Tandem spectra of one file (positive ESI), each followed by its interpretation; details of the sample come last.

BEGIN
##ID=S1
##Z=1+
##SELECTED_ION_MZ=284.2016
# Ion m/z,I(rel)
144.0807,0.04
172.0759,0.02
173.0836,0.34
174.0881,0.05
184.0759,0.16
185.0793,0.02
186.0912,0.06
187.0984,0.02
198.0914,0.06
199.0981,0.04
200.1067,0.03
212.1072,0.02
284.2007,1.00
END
Formula C19H25NO ([M+H]+), rings plus double bonds: 8. No structure assigned. Eluted at 11.8 min.
Peak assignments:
- m/z 144.0807 C10H10N+
- m/z 172.0759 C11H10NO+
- m/z 173.0836 C11H11NO+•
- m/z 184.0759 C12H10NO+
- m/z 186.0912 C12H12NO+ loss of C7H14
- m/z 198.0914 C13H12NO+ loss of C6H14
- m/z 200.1067 C13H14NO+ loss of C6H12
- m/z 212.1072 C14H14NO+ loss of C5H12
- m/z 284.2007 C19H26NO+ (precursor)

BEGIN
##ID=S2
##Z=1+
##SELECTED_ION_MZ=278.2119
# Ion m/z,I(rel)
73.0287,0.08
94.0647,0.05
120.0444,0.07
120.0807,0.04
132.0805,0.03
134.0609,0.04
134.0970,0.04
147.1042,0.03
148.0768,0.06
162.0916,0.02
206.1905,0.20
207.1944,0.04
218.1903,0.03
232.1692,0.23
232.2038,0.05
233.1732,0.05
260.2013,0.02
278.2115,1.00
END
Likely formula C17H27NO2 ([M+H]+, ion C17H28NO2+). Likely class: Organooxygen compounds. Estimated probability 0.97. Eluted at 12.0 min.
Peak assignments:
- m/z 73.0287 C3H5O2+
- m/z 94.0647 C6H8N+
- m/z 120.0444 C7H6NO+
- m/z 120.0807 C8H10N+
- m/z 132.0805 C9H10N+
- m/z 134.0609 C8H8NO+
- m/z 134.0970 C9H12N+
- m/z 147.1042 C10H13N+•
- m/z 148.0768 C9H10NO+
- m/z 162.0916 C10H12NO+
- m/z 206.1905 C14H24N+ loss of C3H4O2
- m/z 218.1903 C15H24N+ loss of C2H4O2
- m/z 232.1692 C15H22NO+ loss of C2H6O
- m/z 260.2013 C17H26NO+ loss of H2O
- m/z 278.2115 C17H28NO2+ (precursor)

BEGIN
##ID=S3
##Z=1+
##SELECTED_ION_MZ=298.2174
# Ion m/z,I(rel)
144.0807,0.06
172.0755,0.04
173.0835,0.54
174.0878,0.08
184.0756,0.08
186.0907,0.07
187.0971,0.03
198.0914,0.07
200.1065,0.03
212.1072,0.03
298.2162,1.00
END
Likely formula C20H27NO ([M+H]+, ion C20H28NO+). Likely class: Quinolines and derivatives. Estimated probability 0.97. Eluted at 12.0 min.
Structure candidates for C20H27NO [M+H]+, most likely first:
- 2-dec-2-enyl-3-methyl-1H-quinolin-4-one, CCCCCCCC=CCc1[nH]c2ccccc2c(=O)c1C (in silico) (0.08)
- 3-ethyl-2-non-2-enyl-1H-quinolin-4-one, CCCCCCC=CCc1[nH]c2ccccc2c(=O)c1CC (0.07)
- 1,3-dimethyl-2-[(E)-non-2-enyl]quinolin-4-one, CCCCCCC=CCc1c(C)c(=O)c2ccccc2n1C (0.04)
- something else (0.81)
Peak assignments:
- m/z 144.0807 C10H10N+
- m/z 172.0755 C11H10NO+
- m/z 173.0835 C11H11NO+•
- m/z 184.0756 C12H10NO+
- m/z 186.0907 C12H12NO+
- m/z 198.0914 C13H12NO+
- m/z 200.1065 C13H14NO+ loss of C7H14
- m/z 212.1072 C14H14NO+ loss of C6H14
- m/z 298.2162 C20H28NO+ (precursor)

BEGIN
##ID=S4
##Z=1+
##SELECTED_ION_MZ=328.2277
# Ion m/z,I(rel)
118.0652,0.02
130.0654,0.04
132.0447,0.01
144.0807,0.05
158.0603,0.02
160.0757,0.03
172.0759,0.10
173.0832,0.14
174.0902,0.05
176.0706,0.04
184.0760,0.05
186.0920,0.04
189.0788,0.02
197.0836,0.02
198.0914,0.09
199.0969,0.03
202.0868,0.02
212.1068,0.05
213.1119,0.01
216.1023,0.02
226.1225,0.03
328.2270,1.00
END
Formula only (level 4): ion C21H30NO2+; adduct uncertain. Eluted at 12.4 min.
Peak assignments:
- m/z 118.0652 C8H8N+
- m/z 130.0654 C9H8N+
- m/z 132.0447 C8H6NO+
- m/z 144.0807 C10H10N+
- m/z 158.0603 C10H8NO+
- m/z 160.0757 C10H10NO+
- m/z 172.0759 C11H10NO+
- m/z 173.0832 C11H11NO+•
- m/z 176.0706 C10H10NO2+
- m/z 184.0760 C12H10NO+
- m/z 186.0920 C12H12NO+
- m/z 189.0788 C11H11NO2+•
- m/z 197.0836 C13H11NO+•
- m/z 198.0914 C13H12NO+
- m/z 202.0868 C12H12NO2+
- m/z 212.1068 C14H14NO+
- m/z 216.1023 C13H14NO2+
- m/z 226.1225 C15H16NO+
- m/z 328.2270 C21H30NO2+ (precursor)

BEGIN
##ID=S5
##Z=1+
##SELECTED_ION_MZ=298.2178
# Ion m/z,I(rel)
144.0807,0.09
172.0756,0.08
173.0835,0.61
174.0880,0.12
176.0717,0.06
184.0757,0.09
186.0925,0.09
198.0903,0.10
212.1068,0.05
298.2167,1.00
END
Likely formula C20H27NO ([M+H]+, ion C20H28NO+). Likely class: Quinolines and derivatives. Estimated probability 0.96. Eluted at 12.3 min.
Structure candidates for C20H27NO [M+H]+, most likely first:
- 2-dec-2-enyl-3-methyl-1H-quinolin-4-one, CCCCCCCC=CCc1[nH]c2ccccc2c(=O)c1C (in silico) (0.08)
- 3-ethyl-2-non-2-enyl-1H-quinolin-4-one, CCCCCCC=CCc1[nH]c2ccccc2c(=O)c1CC (0.07)
- 1,3-dimethyl-2-[(E)-non-2-enyl]quinolin-4-one, CCCCCCC=CCc1c(C)c(=O)c2ccccc2n1C (0.04)
- something else (0.81)
Peak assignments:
- m/z 144.0807 C10H10N+
- m/z 172.0756 C11H10NO+
- m/z 173.0835 C11H11NO+•
- m/z 184.0757 C12H10NO+
- m/z 186.0925 C12H12NO+
- m/z 212.1068 C14H14NO+ loss of C6H14
- m/z 298.2167 C20H28NO+ (precursor)

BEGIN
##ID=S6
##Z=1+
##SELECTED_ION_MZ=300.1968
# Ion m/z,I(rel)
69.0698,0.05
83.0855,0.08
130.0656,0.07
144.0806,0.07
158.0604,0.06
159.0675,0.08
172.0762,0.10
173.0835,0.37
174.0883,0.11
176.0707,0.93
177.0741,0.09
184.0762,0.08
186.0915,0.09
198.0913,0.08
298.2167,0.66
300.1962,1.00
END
Likely formula C19H25NO2 ([M+H]+, ion C19H26NO2+). Likely class: Quinolines and derivatives. Estimated probability 0.98. Eluted at 12.1 min.
Structure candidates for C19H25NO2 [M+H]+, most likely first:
- 1-hydroxy-3-methyl-2-[(E)-non-2-enyl]quinolin-4-one, CCCCCCC=CCc1c(C)c(=O)c2ccccc2n1O (0.48)
- something else (0.52)
Peak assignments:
- m/z 69.0698 C5H9+
- m/z 83.0855 C6H11+
- m/z 130.0656 C9H8N+
- m/z 144.0806 C10H10N+
- m/z 158.0604 C10H8NO+
- m/z 172.0762 C11H10NO+
- m/z 173.0835 C11H11NO+•
- m/z 176.0707 C10H10NO2+
- m/z 184.0762 C12H10NO+
- m/z 186.0915 C12H12NO+
- m/z 198.0913 C13H12NO+
- m/z 300.1962 C19H26NO2+ (precursor)

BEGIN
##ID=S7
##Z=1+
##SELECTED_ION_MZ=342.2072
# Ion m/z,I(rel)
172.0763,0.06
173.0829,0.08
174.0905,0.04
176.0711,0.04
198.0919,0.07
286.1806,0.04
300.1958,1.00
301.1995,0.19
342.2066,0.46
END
Ion formula C21H28NO3+; adduct and structure open. Estimated probability 0.94. Eluted at 12.4 min.
Peak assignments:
- m/z 172.0763 C11H10NO+
- m/z 174.0905 C11H12NO+
- m/z 176.0711 C10H10NO2+
- m/z 198.0919 C13H12NO+
- m/z 286.1806 C18H24NO2+ loss of C3H4O
- m/z 300.1958 C19H26NO2+ loss of C2H2O
- m/z 342.2066 C21H28NO3+ (precursor)

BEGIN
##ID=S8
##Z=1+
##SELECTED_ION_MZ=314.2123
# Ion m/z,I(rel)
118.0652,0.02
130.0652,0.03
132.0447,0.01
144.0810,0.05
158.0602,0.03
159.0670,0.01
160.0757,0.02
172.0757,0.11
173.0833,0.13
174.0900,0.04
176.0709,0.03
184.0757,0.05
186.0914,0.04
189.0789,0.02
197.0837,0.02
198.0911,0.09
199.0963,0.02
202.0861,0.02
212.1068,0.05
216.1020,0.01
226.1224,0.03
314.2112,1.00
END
Ion C20H28NO2+; neutral C20H27NO2, RDBE 8; structure open. Eluted at 11.7 min.
Peak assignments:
- m/z 118.0652 C8H8N+
- m/z 130.0652 C9H8N+
- m/z 132.0447 C8H6NO+
- m/z 144.0810 C10H10N+
- m/z 158.0602 C10H8NO+
- m/z 160.0757 C10H10NO+
- m/z 172.0757 C11H10NO+
- m/z 173.0833 C11H11NO+•
- m/z 176.0709 C10H10NO2+
- m/z 184.0757 C12H10NO+
- m/z 186.0914 C12H12NO+
- m/z 189.0789 C11H11NO2+•
- m/z 197.0837 C13H11NO+•
- m/z 198.0911 C13H12NO+
- m/z 202.0861 C12H12NO2+
- m/z 212.1068 C14H14NO+
- m/z 216.1020 C13H14NO2+ loss of C7H14
- m/z 226.1224 C15H16NO+ loss of C5H12O
- m/z 314.2112 C20H28NO2+ (precursor)

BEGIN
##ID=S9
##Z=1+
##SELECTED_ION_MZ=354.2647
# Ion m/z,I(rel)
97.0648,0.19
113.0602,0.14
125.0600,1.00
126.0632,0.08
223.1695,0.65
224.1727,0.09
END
Ion formula C20H36NO4+; adduct and structure open. Estimated probability 0.91. Eluted at 12.0 min.
Peak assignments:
- m/z 97.0648 C6H9O+
- m/z 113.0602 C6H9O2+
- m/z 125.0600 C7H9O2+
- m/z 223.1695 C14H23O2+

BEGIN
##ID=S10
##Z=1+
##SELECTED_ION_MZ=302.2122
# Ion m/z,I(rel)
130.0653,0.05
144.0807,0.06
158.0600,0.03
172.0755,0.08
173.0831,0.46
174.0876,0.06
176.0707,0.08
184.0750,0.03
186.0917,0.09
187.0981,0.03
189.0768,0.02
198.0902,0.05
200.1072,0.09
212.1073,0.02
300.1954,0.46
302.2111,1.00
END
C19H27NO2, [M+H]+, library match (level 2). SMILES CCCCCCCCCc1c(C)c(O)c2ccccc2[n+]1[O-]. Eluted at 11.7 min.
Peak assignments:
- m/z 130.0653 C9H8N+
- m/z 144.0807 C10H10N+
- m/z 158.0600 C10H8NO+
- m/z 172.0755 C11H10NO+
- m/z 173.0831 C11H11NO+•
- m/z 176.0707 C10H10NO2+ (piece *c1c(C)c(O)c2ccccc2[n+]1[O-])
- m/z 186.0917 C12H12NO+
- m/z 200.1072 C13H14NO+
- m/z 302.2111 C19H28NO2+ (precursor)

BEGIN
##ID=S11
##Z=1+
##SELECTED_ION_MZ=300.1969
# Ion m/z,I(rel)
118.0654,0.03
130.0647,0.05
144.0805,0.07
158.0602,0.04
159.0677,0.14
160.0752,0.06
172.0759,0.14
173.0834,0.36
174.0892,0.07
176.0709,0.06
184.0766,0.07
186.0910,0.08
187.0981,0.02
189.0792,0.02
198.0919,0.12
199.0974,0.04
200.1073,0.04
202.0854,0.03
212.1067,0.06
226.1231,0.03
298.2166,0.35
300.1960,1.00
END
Likely formula C19H25NO2 ([M+H]+, ion C19H26NO2+). Estimated probability 0.99. Eluted at 11.7 min.
Structure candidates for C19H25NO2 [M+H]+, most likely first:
- 1-hydroxy-3-methyl-2-[(E)-non-2-enyl]quinolin-4-one, CCCCCCC=CCc1c(C)c(=O)c2ccccc2n1O (0.30)
- something else (0.70)
Peak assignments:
- m/z 118.0654 C8H8N+
- m/z 130.0647 C9H8N+
- m/z 144.0805 C10H10N+
- m/z 158.0602 C10H8NO+
- m/z 159.0677 C10H9NO+•
- m/z 160.0752 C10H10NO+
- m/z 172.0759 C11H10NO+
- m/z 173.0834 C11H11NO+•
- m/z 176.0709 C10H10NO2+
- m/z 184.0766 C12H10NO+
- m/z 186.0910 C12H12NO+
- m/z 198.0919 C13H12NO+
- m/z 200.1073 C13H14NO+
- m/z 212.1067 C14H14NO+ loss of C5H12O
- m/z 226.1231 C15H16NO+ loss of C4H10O
- m/z 300.1960 C19H26NO2+ (precursor)

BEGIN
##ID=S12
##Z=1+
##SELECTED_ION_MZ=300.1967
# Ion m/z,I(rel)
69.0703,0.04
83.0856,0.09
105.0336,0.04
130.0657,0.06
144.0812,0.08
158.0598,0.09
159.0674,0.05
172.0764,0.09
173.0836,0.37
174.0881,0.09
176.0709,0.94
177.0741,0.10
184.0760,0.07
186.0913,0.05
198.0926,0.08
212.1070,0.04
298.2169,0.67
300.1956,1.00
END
Likely formula C19H25NO2 ([M+H]+, ion C19H26NO2+). Likely class: Quinolines and derivatives. Estimated probability 0.98. Eluted at 12.1 min.
Structure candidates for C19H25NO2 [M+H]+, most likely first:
- 1-hydroxy-3-methyl-2-[(E)-non-2-enyl]quinolin-4-one, CCCCCCC=CCc1c(C)c(=O)c2ccccc2n1O (0.48)
- something else (0.52)
Peak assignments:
- m/z 69.0703 C5H9+
- m/z 83.0856 C6H11+
- m/z 105.0336 C7H5O+
- m/z 130.0657 C9H8N+
- m/z 144.0812 C10H10N+
- m/z 158.0598 C10H8NO+
- m/z 172.0764 C11H10NO+
- m/z 173.0836 C11H11NO+•
- m/z 176.0709 C10H10NO2+
- m/z 184.0760 C12H10NO+
- m/z 186.0913 C12H12NO+
- m/z 212.1070 C14H14NO+ loss of C5H12O
- m/z 300.1956 C19H26NO2+ (precursor)

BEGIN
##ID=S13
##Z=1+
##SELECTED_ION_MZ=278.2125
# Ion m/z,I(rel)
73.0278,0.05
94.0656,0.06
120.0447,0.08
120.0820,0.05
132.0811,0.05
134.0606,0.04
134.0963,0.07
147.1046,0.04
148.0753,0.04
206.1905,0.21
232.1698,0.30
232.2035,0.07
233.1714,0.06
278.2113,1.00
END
Likely formula C17H27NO2 ([M+H]+, ion C17H28NO2+). Likely class: Organooxygen compounds. Estimated probability 0.98. Eluted at 12.0 min.
Peak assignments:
- m/z 73.0278 C3H5O2+
- m/z 94.0656 C6H8N+
- m/z 120.0447 C7H6NO+
- m/z 132.0811 C9H10N+
- m/z 134.0606 C8H8NO+
- m/z 134.0963 C9H12N+
- m/z 147.1046 C10H13N+•
- m/z 148.0753 C9H10NO+
- m/z 206.1905 C14H24N+ loss of C3H4O2
- m/z 232.1698 C15H22NO+ loss of C2H6O
- m/z 278.2113 C17H28NO2+ (precursor)

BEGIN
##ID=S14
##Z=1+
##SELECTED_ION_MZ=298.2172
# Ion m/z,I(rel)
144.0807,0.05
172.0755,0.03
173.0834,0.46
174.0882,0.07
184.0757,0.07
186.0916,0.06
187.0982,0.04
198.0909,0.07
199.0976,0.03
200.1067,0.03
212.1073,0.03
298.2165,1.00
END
Likely formula C20H27NO ([M+H]+, ion C20H28NO+). Likely class: Quinolines and derivatives. Estimated probability 0.97. Eluted at 12.0 min.
Structure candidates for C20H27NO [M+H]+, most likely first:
- 2-dec-2-enyl-3-methyl-1H-quinolin-4-one, CCCCCCCC=CCc1[nH]c2ccccc2c(=O)c1C (in silico) (0.08)
- 3-ethyl-2-non-2-enyl-1H-quinolin-4-one, CCCCCCC=CCc1[nH]c2ccccc2c(=O)c1CC (0.07)
- 1,3-dimethyl-2-[(E)-non-2-enyl]quinolin-4-one, CCCCCCC=CCc1c(C)c(=O)c2ccccc2n1C (0.04)
- something else (0.81)
Peak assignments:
- m/z 144.0807 C10H10N+
- m/z 172.0755 C11H10NO+
- m/z 173.0834 C11H11NO+•
- m/z 184.0757 C12H10NO+
- m/z 186.0916 C12H12NO+
- m/z 198.0909 C13H12NO+
- m/z 200.1067 C13H14NO+ loss of C7H14
- m/z 212.1073 C14H14NO+ loss of C6H14
- m/z 298.2165 C20H28NO+ (precursor)

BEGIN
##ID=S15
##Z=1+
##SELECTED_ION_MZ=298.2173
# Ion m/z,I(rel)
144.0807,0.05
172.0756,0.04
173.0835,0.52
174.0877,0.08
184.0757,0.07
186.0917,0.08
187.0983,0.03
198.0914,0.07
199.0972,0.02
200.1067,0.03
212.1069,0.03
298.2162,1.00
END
Likely formula C20H27NO ([M+H]+, ion C20H28NO+). Likely class: Quinolines and derivatives. Estimated probability 0.97. Eluted at 12.1 min.
Structure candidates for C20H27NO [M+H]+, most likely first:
- 2-dec-2-enyl-3-methyl-1H-quinolin-4-one, CCCCCCCC=CCc1[nH]c2ccccc2c(=O)c1C (in silico) (0.08)
- 3-ethyl-2-non-2-enyl-1H-quinolin-4-one, CCCCCCC=CCc1[nH]c2ccccc2c(=O)c1CC (0.07)
- 1,3-dimethyl-2-[(E)-non-2-enyl]quinolin-4-one, CCCCCCC=CCc1c(C)c(=O)c2ccccc2n1C (0.04)
- something else (0.81)
Peak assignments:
- m/z 144.0807 C10H10N+
- m/z 172.0756 C11H10NO+
- m/z 173.0835 C11H11NO+•
- m/z 184.0757 C12H10NO+
- m/z 186.0917 C12H12NO+
- m/z 198.0914 C13H12NO+
- m/z 200.1067 C13H14NO+ loss of C7H14
- m/z 212.1069 C14H14NO+ loss of C6H14
- m/z 298.2162 C20H28NO+ (precursor)

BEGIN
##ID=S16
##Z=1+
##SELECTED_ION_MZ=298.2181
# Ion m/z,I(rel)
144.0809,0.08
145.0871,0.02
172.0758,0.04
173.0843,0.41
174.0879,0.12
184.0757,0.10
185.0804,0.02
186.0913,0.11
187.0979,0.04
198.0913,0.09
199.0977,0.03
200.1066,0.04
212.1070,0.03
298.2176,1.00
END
Likely formula C20H27NO ([M+H]+, ion C20H28NO+). Likely class: Quinolines and derivatives. Estimated probability 0.97. Eluted at 11.8 min.
Structure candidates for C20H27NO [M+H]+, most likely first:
- 2-dec-2-enyl-3-methyl-1H-quinolin-4-one, CCCCCCCC=CCc1[nH]c2ccccc2c(=O)c1C (in silico) (0.08)
- 3-ethyl-2-non-2-enyl-1H-quinolin-4-one, CCCCCCC=CCc1[nH]c2ccccc2c(=O)c1CC (0.07)
- 1,3-dimethyl-2-[(E)-non-2-enyl]quinolin-4-one, CCCCCCC=CCc1c(C)c(=O)c2ccccc2n1C (0.04)
- something else (0.81)
Peak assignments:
- m/z 144.0809 C10H10N+
- m/z 172.0758 C11H10NO+
- m/z 173.0843 C11H11NO+•
- m/z 184.0757 C12H10NO+
- m/z 186.0913 C12H12NO+
- m/z 198.0913 C13H12NO+
- m/z 200.1066 C13H14NO+ loss of C7H14
- m/z 212.1070 C14H14NO+ loss of C6H14
- m/z 298.2176 C20H28NO+ (precursor)

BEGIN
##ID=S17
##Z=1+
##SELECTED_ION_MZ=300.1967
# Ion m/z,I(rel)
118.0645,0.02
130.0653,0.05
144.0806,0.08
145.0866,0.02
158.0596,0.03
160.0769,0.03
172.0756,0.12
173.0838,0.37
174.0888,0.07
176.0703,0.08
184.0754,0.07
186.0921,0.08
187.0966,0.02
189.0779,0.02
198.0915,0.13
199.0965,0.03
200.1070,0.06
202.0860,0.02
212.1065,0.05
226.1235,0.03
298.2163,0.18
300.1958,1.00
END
Likely formula C19H25NO2 ([M+H]+, ion C19H26NO2+). Likely class: Quinolines and derivatives. Estimated probability 0.98. Eluted at 11.7 min.
Structure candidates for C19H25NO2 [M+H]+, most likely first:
- 1-hydroxy-3-methyl-2-[(E)-non-2-enyl]quinolin-4-one, CCCCCCC=CCc1c(C)c(=O)c2ccccc2n1O (0.30)
- something else (0.70)
Peak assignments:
- m/z 118.0645 C8H8N+
- m/z 130.0653 C9H8N+
- m/z 144.0806 C10H10N+
- m/z 158.0596 C10H8NO+
- m/z 172.0756 C11H10NO+
- m/z 173.0838 C11H11NO+•
- m/z 176.0703 C10H10NO2+
- m/z 184.0754 C12H10NO+
- m/z 186.0921 C12H12NO+
- m/z 198.0915 C13H12NO+
- m/z 200.1070 C13H14NO+
- m/z 202.0860 C12H12NO2+ loss of C7H14
- m/z 212.1065 C14H14NO+ loss of C5H12O
- m/z 226.1235 C15H16NO+ loss of C4H10O
- m/z 300.1958 C19H26NO2+ (precursor)

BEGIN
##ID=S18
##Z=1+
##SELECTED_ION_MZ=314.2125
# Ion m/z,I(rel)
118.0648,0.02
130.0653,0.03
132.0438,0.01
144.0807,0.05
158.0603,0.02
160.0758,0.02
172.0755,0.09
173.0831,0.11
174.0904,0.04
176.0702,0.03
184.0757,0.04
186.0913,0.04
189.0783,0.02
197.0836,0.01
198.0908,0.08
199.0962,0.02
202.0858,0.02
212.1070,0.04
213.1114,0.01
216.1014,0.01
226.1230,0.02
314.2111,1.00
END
Formula C20H27NO2 ([M+H]+), rings plus double bonds: 8. No structure assigned. Eluted at 11.7 min.
Peak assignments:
- m/z 118.0648 C8H8N+
- m/z 130.0653 C9H8N+
- m/z 132.0438 C8H6NO+
- m/z 144.0807 C10H10N+
- m/z 158.0603 C10H8NO+
- m/z 160.0758 C10H10NO+
- m/z 172.0755 C11H10NO+
- m/z 173.0831 C11H11NO+•
- m/z 176.0702 C10H10NO2+
- m/z 184.0757 C12H10NO+
- m/z 186.0913 C12H12NO+
- m/z 189.0783 C11H11NO2+•
- m/z 197.0836 C13H11NO+•
- m/z 198.0908 C13H12NO+
- m/z 202.0858 C12H12NO2+
- m/z 212.1070 C14H14NO+
- m/z 216.1014 C13H14NO2+ loss of C7H14
- m/z 226.1230 C15H16NO+ loss of C5H12O
- m/z 314.2111 C20H28NO2+ (precursor)

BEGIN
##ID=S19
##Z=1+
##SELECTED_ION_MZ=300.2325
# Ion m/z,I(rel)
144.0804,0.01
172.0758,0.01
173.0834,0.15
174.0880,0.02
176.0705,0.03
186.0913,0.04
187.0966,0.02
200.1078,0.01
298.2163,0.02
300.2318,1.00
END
Likely formula C20H29NO ([M+H]+, ion C20H30NO+). Likely class: Quinolines and derivatives. Estimated probability 0.99. Eluted at 12.4 min.
Structure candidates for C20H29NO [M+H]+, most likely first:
- 2-decyl-3-methyl-1H-quinolin-4-one, CCCCCCCCCCc1[nH]c2ccccc2c(=O)c1C (in silico) (0.19)
- 2-Undecyl-4(1H)-quinolinone, CCCCCCCCCCCc1cc(=O)c2ccccc2[nH]1 (0.04)
- CCCCCCCCCCc1cc(OC)c2ccccc2n1 (0.04)
- 2-(6,7-dimethyloctyl)-3-methyl-1H-quinolin-4-one, Cc1c(CCCCCC(C)C(C)C)[nH]c2ccccc2c1=O (0.04)
- 1-methyl-2-n-decylquinolin-4(1h)-one, CCCCCCCCCCc1cc(=O)c2ccccc2n1C (0.03)
- something else (0.66)
Peak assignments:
- m/z 144.0804 C10H10N+
- m/z 172.0758 C11H10NO+
- m/z 173.0834 C11H11NO+•
- m/z 186.0913 C12H12NO+
- m/z 200.1078 C13H14NO+
- m/z 300.2318 C20H30NO+ (precursor)

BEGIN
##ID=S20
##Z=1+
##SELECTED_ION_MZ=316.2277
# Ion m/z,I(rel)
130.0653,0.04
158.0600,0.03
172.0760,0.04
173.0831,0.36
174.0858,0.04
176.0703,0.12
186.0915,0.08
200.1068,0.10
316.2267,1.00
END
Likely formula C20H29NO2 ([M+H]+, ion C20H30NO2+). Likely class: Quinolines and derivatives. Estimated probability 0.99. Eluted at 12.4 min.
Structure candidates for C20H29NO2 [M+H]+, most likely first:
- 2-decyl-1-hydroxy-3-methylquinolin-4-one, CCCCCCCCCCc1c(C)c(=O)c2ccccc2n1O (0.13)
- 3-decyl-1-hydroxy-2-methylquinolin-4-one, CCCCCCCCCCc1c(C)n(O)c2ccccc2c1=O (0.07)
- 1-methoxy-3-methyl-2-nonylquinolin-4-one, CCCCCCCCCc1c(C)c(=O)c2ccccc2n1OC (0.06)
- something else (0.74)
Peak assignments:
- m/z 130.0653 C9H8N+
- m/z 158.0600 C10H8NO+
- m/z 172.0760 C11H10NO+
- m/z 173.0831 C11H11NO+•
- m/z 176.0703 C10H10NO2+
- m/z 186.0915 C12H12NO+
- m/z 200.1068 C13H14NO+
- m/z 316.2267 C20H30NO2+ (precursor)

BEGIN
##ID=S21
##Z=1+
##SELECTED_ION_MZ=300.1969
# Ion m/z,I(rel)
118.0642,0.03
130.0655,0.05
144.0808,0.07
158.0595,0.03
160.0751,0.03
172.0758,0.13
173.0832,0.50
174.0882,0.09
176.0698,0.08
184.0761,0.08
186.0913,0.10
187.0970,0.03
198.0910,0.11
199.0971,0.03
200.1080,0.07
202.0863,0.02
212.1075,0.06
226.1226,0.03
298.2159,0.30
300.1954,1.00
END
Likely formula C19H25NO2 ([M+H]+, ion C19H26NO2+). Likely class: Quinolines and derivatives. Estimated probability 0.99. Eluted at 11.7 min.
Structure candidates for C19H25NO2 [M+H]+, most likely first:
- 1-hydroxy-3-methyl-2-[(E)-non-2-enyl]quinolin-4-one, CCCCCCC=CCc1c(C)c(=O)c2ccccc2n1O (0.30)
- something else (0.70)
Peak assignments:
- m/z 130.0655 C9H8N+
- m/z 144.0808 C10H10N+
- m/z 158.0595 C10H8NO+
- m/z 160.0751 C10H10NO+
- m/z 172.0758 C11H10NO+
- m/z 173.0832 C11H11NO+•
- m/z 176.0698 C10H10NO2+
- m/z 184.0761 C12H10NO+
- m/z 186.0913 C12H12NO+
- m/z 198.0910 C13H12NO+
- m/z 200.1080 C13H14NO+
- m/z 202.0863 C12H12NO2+ loss of C7H14
- m/z 212.1075 C14H14NO+ loss of C5H12O
- m/z 226.1226 C15H16NO+ loss of C4H10O
- m/z 300.1954 C19H26NO2+ (precursor)

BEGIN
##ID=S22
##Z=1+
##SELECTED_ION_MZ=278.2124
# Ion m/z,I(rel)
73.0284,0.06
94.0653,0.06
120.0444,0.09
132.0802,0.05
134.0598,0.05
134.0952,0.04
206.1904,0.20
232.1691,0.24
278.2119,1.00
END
Likely formula C17H27NO2 ([M+H]+, ion C17H28NO2+). Likely class: Organooxygen compounds. Estimated probability 0.96. Eluted at 12.1 min.
Peak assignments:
- m/z 73.0284 C3H5O2+
- m/z 94.0653 C6H8N+
- m/z 120.0444 C7H6NO+
- m/z 132.0802 C9H10N+
- m/z 134.0598 C8H8NO+
- m/z 206.1904 C14H24N+ loss of C3H4O2
- m/z 232.1691 C15H22NO+ loss of C2H6O
- m/z 278.2119 C17H28NO2+ (precursor)

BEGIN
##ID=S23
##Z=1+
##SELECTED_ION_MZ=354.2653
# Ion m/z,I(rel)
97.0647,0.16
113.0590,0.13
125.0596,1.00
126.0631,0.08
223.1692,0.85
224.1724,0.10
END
Ion formula C20H36NO4+; adduct and structure open. Estimated probability 0.91. Eluted at 12.0 min.
Peak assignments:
- m/z 97.0647 C6H9O+
- m/z 113.0590 C6H9O2+
- m/z 125.0596 C7H9O2+
- m/z 223.1692 C14H23O2+

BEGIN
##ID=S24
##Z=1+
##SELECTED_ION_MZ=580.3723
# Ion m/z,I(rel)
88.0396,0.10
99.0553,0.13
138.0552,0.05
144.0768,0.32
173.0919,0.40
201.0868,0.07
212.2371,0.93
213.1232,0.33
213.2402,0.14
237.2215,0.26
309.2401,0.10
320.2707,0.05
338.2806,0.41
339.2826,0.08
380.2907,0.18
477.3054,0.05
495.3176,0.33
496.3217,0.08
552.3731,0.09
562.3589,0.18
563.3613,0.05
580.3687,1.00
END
Level 4: C29H49N5O7 | [M+H]+. Eluted at 11.7 min.
Peak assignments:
- m/z 88.0396 C3H6NO2+
- m/z 99.0553 C4H7N2O+
- m/z 138.0552 C7H8NO2+
- m/z 144.0768 C5H10N3O2+
- m/z 173.0919 C7H13N2O3+
- m/z 201.0868 C8H13N2O4+
- m/z 212.2371 C14H30N+
- m/z 213.1232 C10H17N2O3+
- m/z 237.2215 C16H29O+
- m/z 320.2707 C19H34N3O+
- m/z 338.2806 C19H36N3O2+
- m/z 380.2907 C21H38N3O3+
- m/z 495.3176 C25H43N4O6+ loss of C4H7NO
- m/z 562.3589 C29H48N5O6+ loss of H2O
- m/z 580.3687 C29H50N5O7+ (precursor)

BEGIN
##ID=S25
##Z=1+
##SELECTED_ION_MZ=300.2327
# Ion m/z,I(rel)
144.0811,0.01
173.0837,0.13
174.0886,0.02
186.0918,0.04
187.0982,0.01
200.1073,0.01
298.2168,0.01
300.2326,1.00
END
Likely formula C20H29NO ([M+H]+, ion C20H30NO+). Likely class: Quinolines and derivatives. Estimated probability 0.97. Eluted at 12.4 min.
Structure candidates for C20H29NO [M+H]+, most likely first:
- 2-decyl-3-methyl-1H-quinolin-4-one, CCCCCCCCCCc1[nH]c2ccccc2c(=O)c1C (in silico) (0.19)
- 2-Undecyl-4(1H)-quinolinone, CCCCCCCCCCCc1cc(=O)c2ccccc2[nH]1 (0.04)
- CCCCCCCCCCc1cc(OC)c2ccccc2n1 (0.04)
- 2-(6,7-dimethyloctyl)-3-methyl-1H-quinolin-4-one, Cc1c(CCCCCC(C)C(C)C)[nH]c2ccccc2c1=O (0.04)
- 1-methyl-2-n-decylquinolin-4(1h)-one, CCCCCCCCCCc1cc(=O)c2ccccc2n1C (0.03)
- something else (0.66)
Peak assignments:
- m/z 144.0811 C10H10N+
- m/z 173.0837 C11H11NO+•
- m/z 186.0918 C12H12NO+
- m/z 200.1073 C13H14NO+
- m/z 300.2326 C20H30NO+ (precursor)

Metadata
Species: Burkholderia
Mass spectrometer: impact
Preparation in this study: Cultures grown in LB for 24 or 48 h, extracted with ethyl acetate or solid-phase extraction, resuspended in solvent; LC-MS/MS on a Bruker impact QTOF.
This injection: extract: ethyl acetate; time: 48 h; medium: LB; strain: Burkholderia multivorans CF-1
Project: Burkholderia trimethoprim LB
Repository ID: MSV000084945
